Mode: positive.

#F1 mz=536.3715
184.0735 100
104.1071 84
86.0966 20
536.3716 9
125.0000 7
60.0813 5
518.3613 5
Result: [M+H]+ of LPC 19:1, C27H54NO7P (rule-based lipid annotation). The chain is known only by its carbons and double bonds. tR 6.7 min.
Peak formulas, by exact mass: 536.3716 C27H55NO7P+ (precursor) | 518.3613 C27H53NO6P+ loss of H2O | 184.0735 C5H15NO4P+ | 125.0000 C2H6O4P+ | 104.1071 C5H14NO+ | 86.0966 C5H12N+ | 60.0813 C3H10N+

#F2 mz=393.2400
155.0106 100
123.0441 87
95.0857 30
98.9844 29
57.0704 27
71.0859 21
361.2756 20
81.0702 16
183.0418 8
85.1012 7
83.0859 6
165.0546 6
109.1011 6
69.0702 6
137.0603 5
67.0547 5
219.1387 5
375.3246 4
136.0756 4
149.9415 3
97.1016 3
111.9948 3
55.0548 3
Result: The ion is C19H38O6P+. Estimated probability 0.95. tR 6.6 min.
Peak formulas, by exact mass: 183.0418 C5H12O5P+ | 165.0546 C9H9O3+ | 155.0106 C3H8O5P+ | 137.0603 C8H9O2+ | 123.0441 C7H7O2+ | 109.1011 C8H13+ | 98.9844 H4O4P+ | 95.0857 C7H11+ | 85.1012 C6H13+ | 83.0859 C6H11+ | 81.0702 C6H9+ | 71.0859 C5H11+ | 69.0702 C5H9+ | 67.0547 C5H7+ | 57.0704 C4H9+

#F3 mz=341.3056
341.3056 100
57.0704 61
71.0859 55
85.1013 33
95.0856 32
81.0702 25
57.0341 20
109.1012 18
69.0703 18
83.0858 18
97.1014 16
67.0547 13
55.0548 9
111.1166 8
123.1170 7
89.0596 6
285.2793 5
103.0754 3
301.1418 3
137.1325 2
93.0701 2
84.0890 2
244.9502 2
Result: The ion is C21H41O3+. Likely class: Glycerolipids. Estimated probability 1.00. tR 6.7 min.
Peak formulas, by exact mass: 341.3056 C21H41O3+ (precursor) | 285.2793 C18H37O2+ loss of C3H4O | 123.1170 C9H15+ | 111.1166 C8H15+ | 109.1012 C8H13+ | 103.0754 C5H11O2+ | 97.1014 C7H13+ | 95.0856 C7H11+ | 85.1013 C6H13+ | 83.0858 C6H11+ | 81.0702 C6H9+ | 71.0859 C5H11+ | 69.0703 C5H9+ | 67.0547 C5H7+ | 57.0704 C4H9+ | 57.0341 C3H5O+ | 55.0548 C4H7+

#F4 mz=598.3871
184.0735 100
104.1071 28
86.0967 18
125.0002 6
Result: [M+H]+ of LPC 24:5, C32H56NO7P (rule-based lipid annotation). tR 6.7 min.
Peak formulas, by exact mass: 184.0735 C5H15NO4P+ | 125.0002 C2H6O4P+ | 104.1071 C5H14NO+ | 86.0967 C5H12N+

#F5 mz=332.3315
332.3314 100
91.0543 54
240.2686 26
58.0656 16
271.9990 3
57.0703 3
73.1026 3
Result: The ion is C23H42N+. Estimated probability 1.00. tR 6.7 min.
Peak formulas, by exact mass: 332.3314 C23H42N+ (precursor) | 240.2686 C16H34N+ loss of C7H8 | 91.0543 C7H7+ | 58.0656 C3H8N+ | 57.0703 C4H9+

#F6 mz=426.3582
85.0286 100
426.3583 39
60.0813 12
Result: The ion is C25H48NO4+. Likely class: Fatty Acyls. Estimated probability 1.00. tR 6.6 min.
Peak formulas, by exact mass: 426.3583 C25H48NO4+ (precursor) | 85.0286 C4H5O2+ | 60.0813 C3H10N+

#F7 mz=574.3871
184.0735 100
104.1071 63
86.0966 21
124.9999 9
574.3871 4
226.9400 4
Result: Lipid: LPC 22:3 (C30H56NO7P, [M+H]+). tR 6.8 min.
Peak formulas, by exact mass: 574.3871 C30H57NO7P+ (precursor) | 184.0735 C5H15NO4P+ | 124.9999 C2H6O4P+ | 104.1071 C5H14NO+ | 86.0966 C5H12N+

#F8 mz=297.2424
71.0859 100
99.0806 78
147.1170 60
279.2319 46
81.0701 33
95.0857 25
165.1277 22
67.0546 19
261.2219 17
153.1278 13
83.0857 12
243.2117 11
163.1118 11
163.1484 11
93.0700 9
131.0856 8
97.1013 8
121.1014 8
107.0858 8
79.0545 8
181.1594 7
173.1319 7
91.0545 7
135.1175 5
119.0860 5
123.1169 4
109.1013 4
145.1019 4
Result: The ion is C18H33O3+. Estimated probability 1.00. tR 6.7 min.
Peak formulas, by exact mass: 279.2319 C18H31O2+ loss of H2O | 261.2219 C18H29O+ loss of 2 H2O | 243.2117 C18H27+ loss of 3 H2O | 181.1594 C12H21O+ | 165.1277 C11H17O+ | 163.1484 C12H19+ | 163.1118 C11H15O+ | 153.1278 C10H17O+ | 147.1170 C11H15+ | 145.1019 C11H13+ | 135.1175 C10H15+ | 131.0856 C10H11+ | 123.1169 C9H15+ | 121.1014 C9H13+ | 119.0860 C9H11+ | 109.1013 C8H13+ | 107.0858 C8H11+ | 99.0806 C6H11O+ | 97.1013 C7H13+ | 95.0857 C7H11+ | 93.0700 C7H9+ | 91.0545 C7H7+ | 83.0857 C6H11+ | 81.0701 C6H9+ | 79.0545 C6H7+ | 71.0859 C5H11+ | 67.0546 C5H7+

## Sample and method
Species: Mus musculus
Acquired on: Q Exactive
Study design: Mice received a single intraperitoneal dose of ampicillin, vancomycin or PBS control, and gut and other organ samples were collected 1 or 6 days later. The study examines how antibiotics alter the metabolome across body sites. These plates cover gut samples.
Extract: methanol-water (1:1)
Method: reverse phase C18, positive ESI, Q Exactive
Title: ABX 3D Mouse Plates 1-16
